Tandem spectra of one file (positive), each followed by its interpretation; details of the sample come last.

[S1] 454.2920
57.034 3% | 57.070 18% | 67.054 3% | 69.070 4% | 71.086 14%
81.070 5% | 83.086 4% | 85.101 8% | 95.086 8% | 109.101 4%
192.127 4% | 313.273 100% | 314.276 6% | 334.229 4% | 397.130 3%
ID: LPE 16:0, C21H44NO7P, [M+H]+; lysophosphatidylethanolamine by its class-specific fragments. RT 365 s.
Annotated peaks: 57.070 C4H9+; 71.086 C5H11+; 81.070 C6H9+; 83.086 C6H11+; 85.101 C6H13+; 95.086 C7H11+; 109.101 C8H13+; 313.273 C19H37O3+ (C2H8NO4P lost)

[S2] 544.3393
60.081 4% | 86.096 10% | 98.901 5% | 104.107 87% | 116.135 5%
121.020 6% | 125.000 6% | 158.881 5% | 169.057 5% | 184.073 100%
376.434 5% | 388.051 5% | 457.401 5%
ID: LPC 20:4, C28H50NO7P, [M+H]+; lysophosphatidylcholine by its class-specific fragments. RT 367 s.
Annotated peaks: 60.081 C3H10N+; 86.096 C5H12N+; 104.107 C5H14NO+; 125.000 C2H6O4P+; 184.073 C5H15NO4P+

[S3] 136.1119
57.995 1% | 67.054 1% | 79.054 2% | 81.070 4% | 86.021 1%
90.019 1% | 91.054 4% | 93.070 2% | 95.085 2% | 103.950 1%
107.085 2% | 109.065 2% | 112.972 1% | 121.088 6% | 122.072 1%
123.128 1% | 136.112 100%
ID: Ion formula C9H14N+; adduct and structure open. Estimated probability 1.00. RT 367 s.
Annotated peaks: 67.054 C5H7+ (C4H7N lost); 79.054 C6H7+ (C3H7N lost); 81.070 C6H9+ (C3H5N lost); 91.054 C7H7+ (C2H7N lost); 93.070 C7H9+ (C2H5N lost); 95.085 C7H11+ (C2H3N lost); 107.085 C8H11+ (CH3N lost); 121.088 C8H11N+•; 136.112 C9H14N+ precursor

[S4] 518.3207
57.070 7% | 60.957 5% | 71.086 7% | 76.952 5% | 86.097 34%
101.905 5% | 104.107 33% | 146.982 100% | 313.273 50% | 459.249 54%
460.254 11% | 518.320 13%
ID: Level 3: C24H50NO7P | [M+Na]+ | LPC 16:0 or isomer. RT 368 s.
Annotated peaks: 57.070 C4H9+; 71.086 C5H11+; 86.097 C5H12N+; 104.107 C5H14NO+; 146.982 C2H5NaO4P+; 313.273 C19H37O3+; 459.249 C21H41NaO7P+ (C3H9N lost); 518.320 C24H50NNaO7P+ precursor

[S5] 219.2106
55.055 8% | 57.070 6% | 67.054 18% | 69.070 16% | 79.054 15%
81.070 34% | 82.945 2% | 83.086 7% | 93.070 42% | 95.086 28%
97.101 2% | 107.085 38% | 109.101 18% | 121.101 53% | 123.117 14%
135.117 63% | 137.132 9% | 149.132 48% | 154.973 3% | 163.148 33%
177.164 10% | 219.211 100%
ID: Ion formula C16H27+; adduct and structure open. Estimated probability 1.00. RT 369 s.
Annotated peaks: 55.055 C4H7+ (C12H20 lost); 57.070 C4H9+ (C12H18 lost); 67.054 C5H7+ (C11H20 lost); 69.070 C5H9+ (C11H18 lost); 79.054 C6H7+ (C10H20 lost); 81.070 C6H9+ (C10H18 lost); 83.086 C6H11+ (C10H16 lost); 93.070 C7H9+ (C9H18 lost); 95.086 C7H11+ (C9H16 lost); 107.085 C8H11+ (C8H16 lost); 109.101 C8H13+ (C8H14 lost); 121.101 C9H13+ (C7H14 lost); 123.117 C9H15+ (C7H12 lost); 135.117 C10H15+ (C6H12 lost); 137.132 C10H17+ (C6H10 lost); 149.132 C11H17+ (C5H10 lost); 163.148 C12H19+ (C4H8 lost); 177.164 C13H21+ (C3H6 lost); 219.211 C16H27+ precursor

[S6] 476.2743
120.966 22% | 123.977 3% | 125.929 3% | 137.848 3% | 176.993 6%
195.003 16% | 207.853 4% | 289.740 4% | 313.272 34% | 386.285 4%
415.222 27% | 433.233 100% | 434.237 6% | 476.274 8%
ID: [M+Na]+ of LPE 16:0, C21H44NO7P; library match, given at the level the spectrum supports. RT 372 s.
Annotated peaks: 176.993 C3H7NaO5P+; 195.003 C3H9NaO6P+; 415.222 C19H37NaO6P+ (C2H7NO lost); 433.233 C19H39NaO7P+ (C2H5N lost); 476.274 C21H44NNaO7P+ precursor

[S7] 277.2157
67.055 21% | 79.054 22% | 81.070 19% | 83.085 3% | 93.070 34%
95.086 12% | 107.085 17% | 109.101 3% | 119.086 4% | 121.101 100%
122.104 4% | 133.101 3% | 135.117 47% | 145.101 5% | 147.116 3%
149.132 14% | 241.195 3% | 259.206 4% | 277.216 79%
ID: Ion formula C18H29O2+; adduct and structure open. Likely class: Fatty Acyls. Estimated probability 1.00. RT 373 s.
Annotated peaks: 67.055 C5H7+; 79.054 C6H7+ (C12H22O2 lost); 81.070 C6H9+ (C12H20O2 lost); 93.070 C7H9+ (C11H20O2 lost); 95.086 C7H11+ (C11H18O2 lost); 107.085 C8H11+ (C10H18O2 lost); 121.101 C9H13+ (C9H16O2 lost); 135.117 C10H15+ (C8H14O2 lost); 145.101 C11H13+ (C7H16O2 lost); 149.132 C11H17+ (C7H12O2 lost); 277.216 C18H29O2+ precursor

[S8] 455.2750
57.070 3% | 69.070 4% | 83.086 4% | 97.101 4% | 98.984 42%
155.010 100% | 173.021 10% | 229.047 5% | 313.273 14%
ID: C21H44O8P+; most likely C21H43O8P as [M+H]+. No structure assigned. Likely class: Glycerophospholipids. Estimated probability 0.96. RT 375 s.
Annotated peaks: 69.070 C5H9+; 98.984 H4O4P+; 155.010 C3H8O5P+; 173.021 C3H10O6P+; 229.047 C6H14O7P+; 313.273 C19H37O3+ (C2H7O5P lost)

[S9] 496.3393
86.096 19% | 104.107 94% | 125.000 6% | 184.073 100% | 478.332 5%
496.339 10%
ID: [M+H]+ of LPC 16:0, C24H50NO7P (rule-based lipid annotation). RT 379 s.
Annotated peaks: 86.096 C5H12N+; 104.107 C5H14NO+; 125.000 C2H6O4P+; 184.073 C5H15NO4P+; 496.339 C24H51NO7P+ precursor

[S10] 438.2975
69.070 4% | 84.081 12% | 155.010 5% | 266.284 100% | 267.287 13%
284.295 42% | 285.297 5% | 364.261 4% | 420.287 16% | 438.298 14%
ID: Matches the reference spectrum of LPE O-16:1: C21H44NO6P, ion [M+H]+. RT 382 s.
Annotated peaks: 84.081 C5H10N+; 155.010 C3H8O5P+; 266.284 C18H36N+ (C3H9O6P lost); 284.295 C18H38NO+ (C3H7O5P lost); 364.261 C18H39NO4P+ (C3H6O2 lost); 420.287 C21H43NO5P+ (H2O lost); 438.298 C21H45NO6P+ precursor

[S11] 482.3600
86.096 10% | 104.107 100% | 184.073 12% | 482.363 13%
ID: LPC O-16:0, C24H52NO6P, [M+H]+ (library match). RT 384 s.
Annotated peaks: 86.096 C5H12N+; 104.107 C5H14NO+; 184.073 C5H15NO4P+; 482.363 C24H53NO6P+ precursor

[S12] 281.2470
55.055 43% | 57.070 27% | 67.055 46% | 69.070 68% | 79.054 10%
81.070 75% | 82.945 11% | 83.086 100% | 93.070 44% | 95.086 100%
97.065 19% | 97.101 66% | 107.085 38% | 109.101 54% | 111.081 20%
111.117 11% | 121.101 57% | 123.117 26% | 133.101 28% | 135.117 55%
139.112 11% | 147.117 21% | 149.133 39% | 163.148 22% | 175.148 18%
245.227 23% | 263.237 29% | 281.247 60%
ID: Ion formula C18H33O2+; adduct and structure open. Estimated probability 1.00. RT 385 s.
Annotated peaks: 55.055 C4H7+; 57.070 C4H9+; 67.055 C5H7+; 69.070 C5H9+; 79.054 C6H7+; 81.070 C6H9+; 83.086 C6H11+ (C12H22O2 lost); 93.070 C7H9+ (C11H24O2 lost); 95.086 C7H11+ (C11H22O2 lost); 97.065 C6H9O+ (C12H24O lost); 97.101 C7H13+ (C11H20O2 lost); 107.085 C8H11+ (C10H22O2 lost); 109.101 C8H13+ (C10H20O2 lost); 111.081 C7H11O+ (C11H22O lost); 111.117 C8H15+ (C10H18O2 lost); 121.101 C9H13+ (C9H20O2 lost); 123.117 C9H15+ (C9H18O2 lost); 133.101 C10H13+ (C8H20O2 lost); 135.117 C10H15+ (C8H18O2 lost); 139.112 C9H15O+ (C9H18O lost); 147.117 C11H15+ (C7H18O2 lost); 149.133 C11H17+ (C7H16O2 lost); 163.148 C12H19+ (C6H14O2 lost); 245.227 C18H29+ (2 H2O lost); 263.237 C18H31O+ (H2O lost); 281.247 C18H33O2+ precursor

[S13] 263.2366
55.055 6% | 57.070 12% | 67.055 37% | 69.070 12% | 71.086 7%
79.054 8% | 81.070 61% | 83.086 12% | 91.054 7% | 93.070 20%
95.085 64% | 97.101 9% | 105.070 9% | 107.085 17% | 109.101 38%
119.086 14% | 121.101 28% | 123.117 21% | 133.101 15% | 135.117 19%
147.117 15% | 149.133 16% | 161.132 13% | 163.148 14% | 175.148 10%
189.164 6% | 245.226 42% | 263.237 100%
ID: Ion formula C18H31O+; adduct and structure open. Estimated probability 1.00. Possibly an in-source product of S12. RT 385 s.
Annotated peaks: 55.055 C4H7+; 57.070 C4H9+; 67.055 C5H7+ (C13H24O lost); 69.070 C5H9+ (C13H22O lost); 71.086 C5H11+ (C13H20O lost); 79.054 C6H7+ (C12H24O lost); 81.070 C6H9+ (C12H22O lost); 83.086 C6H11+ (C12H20O lost); 91.054 C7H7+ (C11H24O lost); 93.070 C7H9+ (C11H22O lost); 95.085 C7H11+ (C11H20O lost); 97.101 C7H13+ (C11H18O lost); 105.070 C8H9+ (C10H22O lost); 107.085 C8H11+ (C10H20O lost); 109.101 C8H13+ (C10H18O lost); 119.086 C9H11+ (C9H20O lost); 121.101 C9H13+ (C9H18O lost); 123.117 C9H15+ (C9H16O lost); 133.101 C10H13+ (C8H18O lost); 135.117 C10H15+ (C8H16O lost); 147.117 C11H15+ (C7H16O lost); 149.133 C11H17+ (C7H14O lost); 161.132 C12H17+ (C6H14O lost); 163.148 C12H19+ (C6H12O lost); 175.148 C13H19+ (C5H12O lost); 189.164 C14H21+ (C4H10O lost); 245.226 C18H29+ (H2O lost); 263.237 C18H31O+ precursor

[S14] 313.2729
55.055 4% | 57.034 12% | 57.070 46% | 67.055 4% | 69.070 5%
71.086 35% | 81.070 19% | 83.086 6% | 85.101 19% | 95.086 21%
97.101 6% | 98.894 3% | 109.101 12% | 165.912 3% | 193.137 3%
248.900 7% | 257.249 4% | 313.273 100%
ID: Ion formula C19H37O3+; adduct and structure open. Likely class: Glycerolipids. Estimated probability 1.00. RT 386 s.
Annotated peaks: 55.055 C4H7+; 57.034 C3H5O+; 57.070 C4H9+; 67.055 C5H7+; 69.070 C5H9+; 71.086 C5H11+; 81.070 C6H9+; 83.086 C6H11+; 85.101 C6H13+; 95.086 C7H11+; 97.101 C7H13+; 109.101 C8H13+; 257.249 C16H33O2+ (C3H4O lost); 313.273 C19H37O3+ precursor

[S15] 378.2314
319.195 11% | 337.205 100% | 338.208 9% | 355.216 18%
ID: No confident match or formula. RT 387 s.

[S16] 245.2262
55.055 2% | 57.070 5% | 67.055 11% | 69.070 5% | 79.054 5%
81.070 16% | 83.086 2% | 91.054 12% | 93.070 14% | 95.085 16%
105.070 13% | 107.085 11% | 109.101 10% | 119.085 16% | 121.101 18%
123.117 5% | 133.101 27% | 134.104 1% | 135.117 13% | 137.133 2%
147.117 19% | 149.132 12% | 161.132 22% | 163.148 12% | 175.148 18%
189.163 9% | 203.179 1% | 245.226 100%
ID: Ion formula C18H29+; adduct and structure open. Estimated probability 1.00. RT 387 s.
Annotated peaks: 55.055 C4H7+ (C14H22 lost); 57.070 C4H9+ (C14H20 lost); 67.055 C5H7+ (C13H22 lost); 69.070 C5H9+ (C13H20 lost); 79.054 C6H7+ (C12H22 lost); 81.070 C6H9+ (C12H20 lost); 83.086 C6H11+ (C12H18 lost); 91.054 C7H7+ (C11H22 lost); 93.070 C7H9+ (C11H20 lost); 95.085 C7H11+ (C11H18 lost); 105.070 C8H9+ (C10H20 lost); 107.085 C8H11+ (C10H18 lost); 109.101 C8H13+ (C10H16 lost); 119.085 C9H11+ (C9H18 lost); 121.101 C9H13+ (C9H16 lost); 123.117 C9H15+ (C9H14 lost); 133.101 C10H13+ (C8H16 lost); 135.117 C10H15+ (C8H14 lost); 137.133 C10H17+ (C8H12 lost); 147.117 C11H15+ (C7H14 lost); 149.132 C11H17+ (C7H12 lost); 161.132 C12H17+ (C6H12 lost); 163.148 C12H19+ (C6H10 lost); 175.148 C13H19+ (C5H10 lost); 189.163 C14H21+ (C4H8 lost); 203.179 C15H23+ (C3H6 lost); 245.226 C18H29+ precursor

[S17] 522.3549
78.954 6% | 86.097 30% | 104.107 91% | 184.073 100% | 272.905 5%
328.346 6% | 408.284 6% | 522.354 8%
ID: Level 3: LPC 18:1 | C26H52NO7P | [M+H]+. RT 389 s.
Annotated peaks: 86.097 C5H12N+; 104.107 C5H14NO+; 184.073 C5H15NO4P+; 522.354 C26H53NO7P+ precursor

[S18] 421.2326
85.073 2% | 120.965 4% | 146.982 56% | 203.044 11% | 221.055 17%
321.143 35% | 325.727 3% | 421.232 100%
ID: C18H39NaO7P+; most likely C18H39O7P as [M+Na]+. No structure assigned. Likely class: Organic phosphoric acids and derivatives. Estimated probability 1.00. RT 391 s.
Candidates for C18H39O7P [M+Na]+, with the chance of each: Tri(butoxyethyl)phosphate, CCCCOCCOP(=O)(OCCOCCCC)OCCOCCCC (0.17); other (0.83)
Annotated peaks: 146.982 C2H5NaO4P+; 203.044 C6H13NaO4P+; 221.055 C6H15NaO5P+; 321.143 C12H27NaO6P+ (C6H12O lost); 421.232 C18H39NaO7P+ precursor

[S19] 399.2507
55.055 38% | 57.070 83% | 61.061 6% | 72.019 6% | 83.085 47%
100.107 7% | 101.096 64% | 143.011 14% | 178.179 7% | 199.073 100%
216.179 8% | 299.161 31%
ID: [M+H]+ of C18H39O7P: Tri(butoxyethyl)phosphate, CCCCOCCOP(=O)(OCCOCCCC)OCCOCCCC. Estimated probability 0.96. RT 391 s.
Candidates for C18H39O7P [M+H]+, with the chance of each: Tri(butoxyethyl)phosphate, CCCCOCCOP(=O)(OCCOCCCC)OCCOCCCC (0.96); other (0.04)
Annotated peaks: 55.055 C4H7+; 57.070 C4H9+ (*CCCC); 83.085 C6H11+; 101.096 C6H13O+ (*CCOCCCC); 143.011 C2H8O5P+; 199.073 C6H16O5P+; 299.161 C12H28O6P+ (*OP(=O)(OCCOCCCC)OCCOCCCC)

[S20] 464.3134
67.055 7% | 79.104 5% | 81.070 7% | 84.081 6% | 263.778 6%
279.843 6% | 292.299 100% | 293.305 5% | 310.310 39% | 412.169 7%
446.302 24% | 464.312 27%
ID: [M+H]+ of LPE O-18:2, C23H46NO6P. Estimated probability 0.94. RT 391 s.
Annotated peaks: 67.055 C5H7+; 81.070 C6H9+; 84.081 C5H10N+; 292.299 C20H38N+ (C3H9O6P lost); 310.310 C20H40NO+ (C3H7O5P lost); 446.302 C23H45NO5P+ (H2O lost); 464.312 C23H47NO6P+ precursor

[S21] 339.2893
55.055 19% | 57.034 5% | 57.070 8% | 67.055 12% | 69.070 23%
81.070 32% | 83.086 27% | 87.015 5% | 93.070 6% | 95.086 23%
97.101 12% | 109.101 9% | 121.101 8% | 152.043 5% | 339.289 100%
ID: C21H39O3+; most likely C21H40O4 as [M+H-H2O]+. No structure assigned. Likely class: Glycerolipids. Estimated probability 0.95. RT 402 s.
Annotated peaks: 55.055 C4H7+; 57.034 C3H5O+; 57.070 C4H9+; 67.055 C5H7+; 69.070 C5H9+; 81.070 C6H9+; 83.086 C6H11+; 93.070 C7H9+; 95.086 C7H11+; 97.101 C7H13+; 109.101 C8H13+; 121.101 C9H13+; 339.289 C21H39O3+ precursor

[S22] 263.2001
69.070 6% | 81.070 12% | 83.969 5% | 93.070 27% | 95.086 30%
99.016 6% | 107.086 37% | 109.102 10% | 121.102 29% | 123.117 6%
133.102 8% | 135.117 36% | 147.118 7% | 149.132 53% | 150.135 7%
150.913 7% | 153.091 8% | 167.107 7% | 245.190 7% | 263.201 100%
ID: Ion formula C17H27O2+; adduct and structure open. Estimated probability 1.00. RT 403 s.
Annotated peaks: 69.070 C5H9+ (C12H18O2 lost); 81.070 C6H9+ (C11H18O2 lost); 93.070 C7H9+ (C10H18O2 lost); 95.086 C7H11+ (C10H16O2 lost); 107.086 C8H11+ (C9H16O2 lost); 109.102 C8H13+ (C9H14O2 lost); 121.102 C9H13+ (C8H14O2 lost); 123.117 C9H15+ (C8H12O2 lost); 133.102 C10H13+ (C7H14O2 lost); 135.117 C10H15+ (C7H12O2 lost); 149.132 C11H17+ (C6H10O2 lost); 153.091 C9H13O2+ (C8H14 lost); 167.107 C10H15O2+ (C7H12 lost); 245.190 C17H25O+ (H2O lost); 263.201 C17H27O2+ precursor

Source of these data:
Species: Rattus
MS platform: Q Exactive
Preparation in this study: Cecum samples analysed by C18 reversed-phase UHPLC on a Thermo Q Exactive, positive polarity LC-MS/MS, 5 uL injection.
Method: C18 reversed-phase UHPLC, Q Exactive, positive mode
Material: cecum
Project: SEED - Rat Cecum
MassIVE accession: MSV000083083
